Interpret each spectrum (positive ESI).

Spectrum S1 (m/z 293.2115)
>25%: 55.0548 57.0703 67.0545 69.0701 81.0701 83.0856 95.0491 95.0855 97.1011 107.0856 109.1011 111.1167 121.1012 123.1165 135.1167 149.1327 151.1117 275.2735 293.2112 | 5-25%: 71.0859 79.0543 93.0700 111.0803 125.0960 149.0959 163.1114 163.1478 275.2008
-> Composition C18H29O3+; not identified further. Confidence 1.00. Retention 7.7 min.
Peaks: 293.2112 = C18H29O3+ precursor; 275.2008 = C18H27O2+ loss of H2O; 163.1478 = C12H19+; 163.1114 = C11H15O+; 151.1117 = C10H15O+; 149.1327 = C11H17+; 149.0959 = C10H13O+; 135.1167 = C10H15+; 125.0960 = C8H13O+; 123.1165 = C9H15+; 111.1167 = C8H15+; 111.0803 = C7H11O+; 109.1011 = C8H13+; 107.0856 = C8H11+; 97.1011 = C7H13+; 95.0855 = C7H11+; 95.0491 = C6H7O+; 93.0700 = C7H9+; 83.0856 = C6H11+; 81.0701 = C6H9+; 79.0543 = C6H7+; 71.0859 = C5H11+; 69.0701 = C5H9+; 67.0545 = C5H7+; 57.0703 = C4H9+; 55.0548 = C4H7+

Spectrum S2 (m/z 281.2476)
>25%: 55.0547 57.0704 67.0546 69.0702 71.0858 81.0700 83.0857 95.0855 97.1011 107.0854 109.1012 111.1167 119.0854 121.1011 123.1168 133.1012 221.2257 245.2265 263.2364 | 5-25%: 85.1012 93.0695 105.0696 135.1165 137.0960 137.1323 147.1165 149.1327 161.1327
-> Composition C18H33O2+; not identified further. Confidence 1.00. Retention 7.9 min.
Peaks: 263.2364 = C18H31O+ loss of H2O; 245.2265 = C18H29+ loss of 2 H2O; 221.2257 = C16H29+ loss of C2H4O2; 149.1327 = C11H17+; 147.1165 = C11H15+; 137.1323 = C10H17+; 137.0960 = C9H13O+; 135.1165 = C10H15+; 133.1012 = C10H13+; 123.1168 = C9H15+; 119.0854 = C9H11+; 111.1167 = C8H15+; 109.1012 = C8H13+; 107.0854 = C8H11+; 105.0696 = C8H9+; 97.1011 = C7H13+; 95.0855 = C7H11+; 93.0695 = C7H9+; 85.1012 = C6H13+; 83.0857 = C6H11+; 81.0700 = C6H9+; 71.0858 = C5H11+; 69.0702 = C5H9+; 67.0546 = C5H7+; 57.0704 = C4H9+; 55.0547 = C4H7+

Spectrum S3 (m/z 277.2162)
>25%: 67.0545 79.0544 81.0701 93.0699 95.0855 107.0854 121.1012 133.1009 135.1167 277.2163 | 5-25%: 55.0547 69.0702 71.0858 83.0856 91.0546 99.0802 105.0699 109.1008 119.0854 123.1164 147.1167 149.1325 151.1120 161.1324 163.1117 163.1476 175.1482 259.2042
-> Composition C18H29O2+; not identified further. Confidence 1.00. Retention 8.0 min.
Peaks: 277.2163 = C18H29O2+ precursor; 175.1482 = C13H19+; 163.1476 = C12H19+; 163.1117 = C11H15O+; 161.1324 = C12H17+; 151.1120 = C10H15O+; 149.1325 = C11H17+; 147.1167 = C11H15+; 135.1167 = C10H15+; 133.1009 = C10H13+; 123.1164 = C9H15+; 119.0854 = C9H11+; 109.1008 = C8H13+; 107.0854 = C8H11+; 105.0699 = C8H9+; 99.0802 = C6H11O+; 95.0855 = C7H11+; 93.0699 = C7H9+; 91.0546 = C7H7+; 83.0856 = C6H11+; 81.0701 = C6H9+; 79.0544 = C6H7+; 71.0858 = C5H11+; 69.0702 = C5H9+; 67.0545 = C5H7+; 55.0547 = C4H7+

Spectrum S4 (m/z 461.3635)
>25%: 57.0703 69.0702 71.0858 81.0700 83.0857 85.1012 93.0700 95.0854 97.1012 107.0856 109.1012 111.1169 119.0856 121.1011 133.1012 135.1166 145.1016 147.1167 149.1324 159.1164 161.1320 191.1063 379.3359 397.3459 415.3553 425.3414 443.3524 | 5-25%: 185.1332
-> Composition C29H49O4+; not identified further. Confidence 0.99. Retention 8.1 min.
Peaks: 443.3524 = C29H47O3+ loss of H2O; 425.3414 = C29H45O2+ loss of 2 H2O; 397.3459 = C28H45O+ loss of CH2O2 + H2O; 379.3359 = C28H43+ loss of CH6O4; 191.1063 = C12H15O2+; 185.1332 = C14H17+; 161.1320 = C12H17+; 159.1164 = C12H15+; 149.1324 = C11H17+; 147.1167 = C11H15+; 145.1016 = C11H13+; 135.1166 = C10H15+; 133.1012 = C10H13+; 119.0856 = C9H11+; 111.1169 = C8H15+; 109.1012 = C8H13+; 107.0856 = C8H11+; 97.1012 = C7H13+; 95.0854 = C7H11+; 93.0700 = C7H9+; 85.1012 = C6H13+; 83.0857 = C6H11+; 81.0700 = C6H9+; 71.0858 = C5H11+; 69.0702 = C5H9+; 57.0703 = C4H9+

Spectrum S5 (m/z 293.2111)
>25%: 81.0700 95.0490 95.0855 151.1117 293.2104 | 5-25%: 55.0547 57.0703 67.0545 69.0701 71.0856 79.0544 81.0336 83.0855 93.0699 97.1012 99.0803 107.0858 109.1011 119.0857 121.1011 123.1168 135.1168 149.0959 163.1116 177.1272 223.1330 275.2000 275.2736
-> Composition C18H29O3+; not identified further. Confidence 1.00. Retention 8.2 min.
Peaks: 293.2104 = C18H29O3+ precursor; 275.2000 = C18H27O2+ loss of H2O; 223.1330 = C13H19O3+ loss of C5H10; 177.1272 = C12H17O+; 163.1116 = C11H15O+; 151.1117 = C10H15O+; 149.0959 = C10H13O+; 135.1168 = C10H15+; 123.1168 = C9H15+; 119.0857 = C9H11+; 109.1011 = C8H13+; 107.0858 = C8H11+; 99.0803 = C6H11O+; 97.1012 = C7H13+; 95.0855 = C7H11+; 95.0490 = C6H7O+; 93.0699 = C7H9+; 83.0855 = C6H11+; 81.0700 = C6H9+; 81.0336 = C5H5O+; 79.0544 = C6H7+; 71.0856 = C5H11+; 69.0701 = C5H9+; 67.0545 = C5H7+; 57.0703 = C4H9+; 55.0547 = C4H7+

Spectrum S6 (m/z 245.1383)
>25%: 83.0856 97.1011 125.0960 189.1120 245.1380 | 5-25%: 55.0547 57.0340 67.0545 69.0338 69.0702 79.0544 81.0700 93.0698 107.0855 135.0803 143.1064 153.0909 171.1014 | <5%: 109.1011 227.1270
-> Composition C12H21O5+; not identified further. Confidence 1.00. Retention 8.5 min.
Peaks: 245.1380 = C12H21O5+ precursor; 189.1120 = C9H17O4+ loss of C3H4O; 171.1014 = C9H15O3+ loss of C3H6O2; 153.0909 = C9H13O2+ loss of C3H8O3; 143.1064 = C8H15O2+; 135.0803 = C9H11O+; 125.0960 = C8H13O+; 109.1011 = C8H13+; 107.0855 = C8H11+; 97.1011 = C7H13+; 93.0698 = C7H9+; 83.0856 = C6H11+; 81.0700 = C6H9+; 79.0544 = C6H7+; 69.0702 = C5H9+; 69.0338 = C4H5O+; 67.0545 = C5H7+; 57.0340 = C3H5O+; 55.0547 = C4H7+

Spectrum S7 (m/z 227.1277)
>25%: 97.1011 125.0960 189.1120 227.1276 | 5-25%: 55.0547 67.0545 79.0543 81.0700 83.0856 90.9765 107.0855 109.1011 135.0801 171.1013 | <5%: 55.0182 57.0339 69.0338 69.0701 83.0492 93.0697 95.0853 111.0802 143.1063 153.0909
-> Composition C12H19O4+; not identified further. Confidence 1.00. Retention 8.5 min.
Peaks: 227.1276 = C12H19O4+ precursor; 189.1120 = C9H17O4+ loss of C3H2; 171.1013 = C9H15O3+ loss of C3H4O; 153.0909 = C9H13O2+ loss of C3H6O2; 143.1063 = C8H15O2+ loss of C4H4O2; 135.0801 = C9H11O+ loss of C3H8O3; 125.0960 = C8H13O+; 109.1011 = C8H13+; 107.0855 = C8H11+; 97.1011 = C7H13+; 93.0697 = C7H9+; 83.0856 = C6H11+; 81.0700 = C6H9+; 79.0543 = C6H7+; 69.0701 = C5H9+; 69.0338 = C4H5O+; 67.0545 = C5H7+; 55.0547 = C4H7+

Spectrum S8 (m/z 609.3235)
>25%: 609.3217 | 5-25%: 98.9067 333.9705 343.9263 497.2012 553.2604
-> No annotation. Retention 8.5 min.

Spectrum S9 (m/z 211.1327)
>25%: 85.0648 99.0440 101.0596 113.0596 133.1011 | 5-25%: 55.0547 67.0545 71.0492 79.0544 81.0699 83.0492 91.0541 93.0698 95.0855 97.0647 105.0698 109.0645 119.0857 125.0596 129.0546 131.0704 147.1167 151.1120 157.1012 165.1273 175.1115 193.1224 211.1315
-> Composition C12H19O3+; not identified further. Confidence 1.00. Retention 9.1 min.
Peaks: 211.1315 = C12H19O3+ precursor; 193.1224 = C12H17O2+ loss of H2O; 175.1115 = C12H15O+ loss of 2 H2O; 165.1273 = C11H17O+ loss of CH2O2; 157.1012 = C12H13+ loss of 3 H2O; 151.1120 = C10H15O+ loss of C2H4O2; 147.1167 = C11H15+ loss of CH2O2 + H2O; 133.1011 = C10H13+ loss of C2H6O3; 131.0704 = C6H11O3+ loss of C6H8; 129.0546 = C6H9O3+ loss of C6H10; 125.0596 = C7H9O2+ loss of C5H10O; 119.0857 = C9H11+ loss of C3H8O3; 113.0596 = C6H9O2+ loss of C6H10O; 109.0645 = C7H9O+; 105.0698 = C8H9+; 101.0596 = C5H9O2+; 99.0440 = C5H7O2+; 97.0647 = C6H9O+; 95.0855 = C7H11+; 93.0698 = C7H9+; 91.0541 = C7H7+; 85.0648 = C5H9O+; 83.0492 = C5H7O+; 81.0699 = C6H9+; 79.0544 = C6H7+; 71.0492 = C4H7O+; 67.0545 = C5H7+; 55.0547 = C4H7+

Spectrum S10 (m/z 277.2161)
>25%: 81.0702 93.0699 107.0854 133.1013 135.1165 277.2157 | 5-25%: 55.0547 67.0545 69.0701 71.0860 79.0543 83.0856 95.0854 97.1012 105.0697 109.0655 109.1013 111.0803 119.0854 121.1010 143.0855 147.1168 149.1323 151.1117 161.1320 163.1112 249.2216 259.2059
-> Composition C18H29O2+; not identified further. Confidence 1.00. Retention 9.2 min.
Peaks: 277.2157 = C18H29O2+ precursor; 259.2059 = C18H27O+ loss of H2O; 249.2216 = C17H29O+ loss of CO; 163.1112 = C11H15O+; 161.1320 = C12H17+; 151.1117 = C10H15O+; 149.1323 = C11H17+; 147.1168 = C11H15+; 143.0855 = C11H11+; 135.1165 = C10H15+; 133.1013 = C10H13+; 119.0854 = C9H11+; 111.0803 = C7H11O+; 109.1013 = C8H13+; 109.0655 = C7H9O+; 107.0854 = C8H11+; 105.0697 = C8H9+; 97.1012 = C7H13+; 95.0854 = C7H11+; 93.0699 = C7H9+; 83.0856 = C6H11+; 81.0702 = C6H9+; 79.0543 = C6H7+; 71.0860 = C5H11+; 69.0701 = C5H9+; 67.0545 = C5H7+; 55.0547 = C4H7+

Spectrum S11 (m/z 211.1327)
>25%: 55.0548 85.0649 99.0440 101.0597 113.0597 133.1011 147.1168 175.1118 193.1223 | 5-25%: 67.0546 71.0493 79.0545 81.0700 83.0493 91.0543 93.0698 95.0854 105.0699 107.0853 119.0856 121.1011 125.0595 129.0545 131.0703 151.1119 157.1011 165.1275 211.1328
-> Composition C12H19O3+; not identified further. Confidence 1.00. Retention 9.5 min.
Peaks: 211.1328 = C12H19O3+ precursor; 193.1223 = C12H17O2+ loss of H2O; 175.1118 = C12H15O+ loss of 2 H2O; 165.1275 = C11H17O+ loss of CH2O2; 157.1011 = C12H13+ loss of 3 H2O; 151.1119 = C10H15O+ loss of C2H4O2; 147.1168 = C11H15+ loss of CH2O2 + H2O; 133.1011 = C10H13+ loss of C2H6O3; 131.0703 = C6H11O3+ loss of C6H8; 129.0545 = C6H9O3+ loss of C6H10; 125.0595 = C7H9O2+ loss of C5H10O; 119.0856 = C9H11+ loss of C3H8O3; 113.0597 = C6H9O2+ loss of C6H10O; 107.0853 = C8H11+; 105.0699 = C8H9+; 101.0597 = C5H9O2+; 99.0440 = C5H7O2+; 95.0854 = C7H11+; 93.0698 = C7H9+; 91.0543 = C7H7+; 85.0649 = C5H9O+; 83.0493 = C5H7O+; 81.0700 = C6H9+; 79.0545 = C6H7+; 71.0493 = C4H7O+; 67.0546 = C5H7+; 55.0548 = C4H7+

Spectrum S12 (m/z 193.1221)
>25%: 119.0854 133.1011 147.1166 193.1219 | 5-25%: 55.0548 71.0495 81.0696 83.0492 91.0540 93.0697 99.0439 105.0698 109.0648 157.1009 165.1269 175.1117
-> Composition C12H17O2+; not identified further. Confidence 1.00. Retention 9.5 min.
Peaks: 193.1219 = C12H17O2+ precursor; 175.1117 = C12H15O+ loss of H2O; 165.1269 = C11H17O+ loss of CO; 157.1009 = C12H13+ loss of 2 H2O; 147.1166 = C11H15+ loss of CH2O2; 133.1011 = C10H13+ loss of C2H4O2; 119.0854 = C9H11+ loss of C3H6O2; 109.0648 = C7H9O+ loss of C5H8O; 105.0698 = C8H9+ loss of C4H8O2; 99.0439 = C5H7O2+ loss of C7H10; 93.0697 = C7H9+; 91.0540 = C7H7+; 83.0492 = C5H7O+; 81.0696 = C6H9+; 71.0495 = C4H7O+; 55.0548 = C4H7+

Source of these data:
Source given for the study: environmental samples
Mass spectrometer: Q Exactive
Method: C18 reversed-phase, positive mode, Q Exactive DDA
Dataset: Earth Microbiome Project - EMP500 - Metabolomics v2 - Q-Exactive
